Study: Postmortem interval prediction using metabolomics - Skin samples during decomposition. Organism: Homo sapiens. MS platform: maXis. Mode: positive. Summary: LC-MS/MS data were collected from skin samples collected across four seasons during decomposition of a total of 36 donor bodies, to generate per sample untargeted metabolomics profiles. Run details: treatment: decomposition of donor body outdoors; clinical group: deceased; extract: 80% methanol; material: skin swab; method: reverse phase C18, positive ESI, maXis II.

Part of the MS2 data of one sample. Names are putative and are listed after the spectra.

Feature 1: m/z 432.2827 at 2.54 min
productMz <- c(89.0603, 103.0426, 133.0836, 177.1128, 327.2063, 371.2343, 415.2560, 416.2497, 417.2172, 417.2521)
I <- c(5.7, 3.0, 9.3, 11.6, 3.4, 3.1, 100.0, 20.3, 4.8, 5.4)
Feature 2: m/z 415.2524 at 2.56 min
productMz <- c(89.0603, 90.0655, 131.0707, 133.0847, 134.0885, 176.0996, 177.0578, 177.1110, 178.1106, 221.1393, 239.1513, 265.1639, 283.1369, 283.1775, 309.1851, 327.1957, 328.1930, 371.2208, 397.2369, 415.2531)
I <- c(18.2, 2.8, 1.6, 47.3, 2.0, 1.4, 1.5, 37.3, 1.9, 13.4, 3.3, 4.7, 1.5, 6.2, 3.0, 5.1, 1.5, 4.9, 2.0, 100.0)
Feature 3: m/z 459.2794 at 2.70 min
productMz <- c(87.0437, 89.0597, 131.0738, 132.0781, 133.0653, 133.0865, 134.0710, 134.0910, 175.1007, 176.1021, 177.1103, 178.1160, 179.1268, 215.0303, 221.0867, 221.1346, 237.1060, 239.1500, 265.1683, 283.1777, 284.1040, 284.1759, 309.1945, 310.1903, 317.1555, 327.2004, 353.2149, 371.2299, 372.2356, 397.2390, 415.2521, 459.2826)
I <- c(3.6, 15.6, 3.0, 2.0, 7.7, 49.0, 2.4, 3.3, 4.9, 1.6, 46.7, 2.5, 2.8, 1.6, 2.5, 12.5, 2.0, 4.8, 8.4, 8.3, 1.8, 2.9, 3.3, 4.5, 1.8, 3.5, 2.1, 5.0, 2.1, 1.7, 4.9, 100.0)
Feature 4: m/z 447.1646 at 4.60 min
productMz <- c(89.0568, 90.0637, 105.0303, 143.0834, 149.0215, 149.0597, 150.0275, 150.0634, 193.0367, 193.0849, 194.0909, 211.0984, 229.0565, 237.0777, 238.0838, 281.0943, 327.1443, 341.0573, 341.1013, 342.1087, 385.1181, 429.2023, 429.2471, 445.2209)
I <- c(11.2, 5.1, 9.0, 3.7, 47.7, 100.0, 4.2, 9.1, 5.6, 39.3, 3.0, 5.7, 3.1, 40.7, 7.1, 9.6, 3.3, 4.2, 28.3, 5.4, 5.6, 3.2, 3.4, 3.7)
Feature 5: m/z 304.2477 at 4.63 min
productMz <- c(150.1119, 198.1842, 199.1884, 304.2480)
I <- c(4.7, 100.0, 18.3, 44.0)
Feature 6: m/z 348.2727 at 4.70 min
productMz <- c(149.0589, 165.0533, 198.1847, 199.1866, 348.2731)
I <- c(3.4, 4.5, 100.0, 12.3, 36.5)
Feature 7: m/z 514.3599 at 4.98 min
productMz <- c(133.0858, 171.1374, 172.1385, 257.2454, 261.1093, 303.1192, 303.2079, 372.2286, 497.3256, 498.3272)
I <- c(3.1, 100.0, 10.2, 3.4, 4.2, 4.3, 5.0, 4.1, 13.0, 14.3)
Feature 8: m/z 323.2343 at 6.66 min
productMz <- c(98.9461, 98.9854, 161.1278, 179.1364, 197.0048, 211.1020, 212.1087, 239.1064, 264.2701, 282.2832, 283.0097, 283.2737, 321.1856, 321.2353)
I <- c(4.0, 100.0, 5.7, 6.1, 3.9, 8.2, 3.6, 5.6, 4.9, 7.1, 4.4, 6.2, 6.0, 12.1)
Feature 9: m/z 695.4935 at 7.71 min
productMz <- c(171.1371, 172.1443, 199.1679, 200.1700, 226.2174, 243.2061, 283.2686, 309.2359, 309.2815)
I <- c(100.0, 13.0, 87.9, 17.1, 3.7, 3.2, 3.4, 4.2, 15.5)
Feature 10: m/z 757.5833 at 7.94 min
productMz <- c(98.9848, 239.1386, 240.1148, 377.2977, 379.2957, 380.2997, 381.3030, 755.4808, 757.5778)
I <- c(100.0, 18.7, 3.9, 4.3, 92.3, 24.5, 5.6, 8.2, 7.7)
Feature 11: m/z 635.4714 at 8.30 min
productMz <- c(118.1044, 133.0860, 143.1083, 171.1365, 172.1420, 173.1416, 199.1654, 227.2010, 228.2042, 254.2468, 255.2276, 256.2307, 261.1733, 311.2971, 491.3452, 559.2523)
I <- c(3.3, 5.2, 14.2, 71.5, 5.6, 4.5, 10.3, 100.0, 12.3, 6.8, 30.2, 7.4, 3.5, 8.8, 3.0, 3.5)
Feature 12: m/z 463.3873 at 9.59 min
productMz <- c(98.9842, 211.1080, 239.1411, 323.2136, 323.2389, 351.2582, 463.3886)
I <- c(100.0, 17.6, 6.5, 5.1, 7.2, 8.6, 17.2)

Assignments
1 (432.2827): Ion formula C18H42NO10+; adduct and structure open.
Peak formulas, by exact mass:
m/z 416.2497 C17H38NO10+
m/z 415.2560 C18H39O10+
m/z 177.1128 C8H17O4+
m/z 89.0603 C4H9O2+
2 (415.2524): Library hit: Nonaethylene glycol; C18H38O10; [M+H]+; OCCOCCOCCOCCOCCOCCOCCOCCOCCO. Co-elutes with 1, which gives this ion as a fragment: possibly formed in the source.
Peak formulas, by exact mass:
m/z 415.2531 C18H39O10+ precursor
m/z 283.1775 C12H27O7+ (*OCCOCCOCCOCCOCCOCCO)
m/z 265.1639 C12H25O6+ (*CCOCCOCCOCCOCCOCCO)
m/z 239.1513 C10H23O6+ (*OCCOCCOCCOCCOCCO)
m/z 221.1393 C10H21O5+ (*CCOCCOCCOCCOCCO)
m/z 177.1110 C8H17O4+ (*CCOCCOCCOCCO)
m/z 133.0847 C6H13O3+ (*CCOCCOCCO)
m/z 131.0707 C6H11O3+
m/z 89.0603 C4H9O2+ (*CCOCCO)
3 (459.2794): Level 3: C20H42O11 | [M+H]+ | decaethylene glycol or isomer | OCCOCCOCCOCCOCCOCCOCCOCCOCCOCCO.
Peak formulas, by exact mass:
m/z 459.2826 C20H43O11+ precursor
m/z 415.2521 C18H39O10+
m/z 397.2390 C18H37O9+
m/z 371.2299 C16H35O9+
m/z 353.2149 C16H33O8+
m/z 327.2004 C14H31O8+
m/z 283.1777 C12H27O7+
m/z 239.1500 C10H23O6+
m/z 221.1346 C17H17+
m/z 179.1268 C8H19O4+
m/z 177.1103 C8H17O4+
m/z 133.0865 C6H13O3+
m/z 89.0597 C4H9O2+
m/z 87.0437 C4H7O2+
4 (447.1646): C23H27O9+; most likely C23H26O9 as [M+H]+. No structure assigned.
Peak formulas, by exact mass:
m/z 341.1013 C19H17O6+
m/z 281.0943 C21H13O+
m/z 237.0777 C12H13O5+
m/z 211.0984 C11H15O4+
m/z 193.0849 C11H13O3+
m/z 149.0597 C9H9O2+
Ranked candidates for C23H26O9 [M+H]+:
O=C(OCCOCCOC(=O)c1ccccc1C(=O)OCCOCCO)c1ccccc1 (in silico): 0.22
not listed: 0.78
5 (304.2477): C16H34NO4+; most likely C16H33NO4 as [M+H]+. No structure assigned.
Peak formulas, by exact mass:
m/z 304.2480 C16H34NO4+ precursor
m/z 198.1842 C12H24NO+
m/z 150.1119 C6H16NO3+
Ranked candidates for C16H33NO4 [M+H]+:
CCCCCCCCCC(=O)NCCOCCOCCO (in silico): 0.23
not listed: 0.77
6 (348.2727): C18H38NO5+; most likely C18H37NO5 as [M+H]+. No structure assigned.
Peak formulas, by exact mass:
m/z 348.2731 C18H38NO5+ precursor
m/z 198.1847 C12H24NO+
Ranked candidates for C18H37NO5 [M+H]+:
CCCCCCCCCC(=O)NCCOCCOCCOCCO (in silico): 0.23
not listed: 0.77
7 (514.3599): C24H52NO10+; most likely C24H48O10 as [M+NH4]+. No structure assigned.
Peak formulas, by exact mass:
m/z 498.3272 C23H48NO10+
m/z 171.1374 C10H19O2+
Ranked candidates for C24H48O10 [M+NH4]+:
CCCCCCCC(=O)OCCOCCOCCOCCOCCOCCOCCOCCO: 0.42
CCCCC(CC)C(=O)OCCOCCOCCOCCOCCOCCOCCOCCO: 0.23
not listed: 0.35
8 (323.2343): Ion formula C16H36O4P+; adduct and structure open. Likely class: Organic phosphoric acids and derivatives.
Peak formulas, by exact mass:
m/z 98.9854 H4O4P+
Ranked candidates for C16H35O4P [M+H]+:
Bis(2-ethylhexyl) phosphate, CCCCC(CC)COP(=O)(O)OCC(CC)CCCC: 0.22
not listed: 0.78
9 (695.4935): Ion formula C36H71O12+; adduct and structure open. Another ion of the same compound would help confirm this.
Peak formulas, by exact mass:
m/z 309.2815 C20H37O2+
m/z 199.1679 C12H23O2+
m/z 171.1371 C10H19O2+
10 (757.5833): Ion formula C40H87O8P2+; adduct and structure open. Likely class: Organic phosphoric acids and derivatives.
Peak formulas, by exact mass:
m/z 239.1386 C10H24O4P+
m/z 98.9848 H4O4P+
11 (635.4714): Ion formula C34H67O10+; adduct and structure open. Another ion of the same compound would help confirm this.
Peak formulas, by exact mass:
m/z 311.2971 C20H39O2+
m/z 227.2010 C14H27O2+
m/z 171.1365 C10H19O2+
m/z 143.1083 C8H15O2+
12 (463.3873): C26H56O4P+; most likely C26H55O4P as [M+H]+. No structure assigned.
Peak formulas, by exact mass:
m/z 463.3886 C26H56O4P+ precursor
m/z 211.1080 C8H20O4P+
m/z 98.9842 H4O4P+
Ranked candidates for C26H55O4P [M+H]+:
decyl dioctyl phosphate, CCCCCCCCCCOP(=O)(OCCCCCCCC)OCCCCCCCC: 0.46
decyl bis(6-methylheptyl) phosphate, CCCCCCCCCCOP(=O)(OCCCCCC(C)C)OCCCCCC(C)C: 0.08
bis(2-ethylhexyl) 8-methylnonyl phosphate, CCCCC(CC)COP(=O)(OCCCCCCCC(C)C)OCC(CC)CCCC: 0.03
CCCCCCCCCCOP(=O)(OCC(CC)CCCC)OCC(CC)CCCC (in silico): 0.03
not listed: 0.40
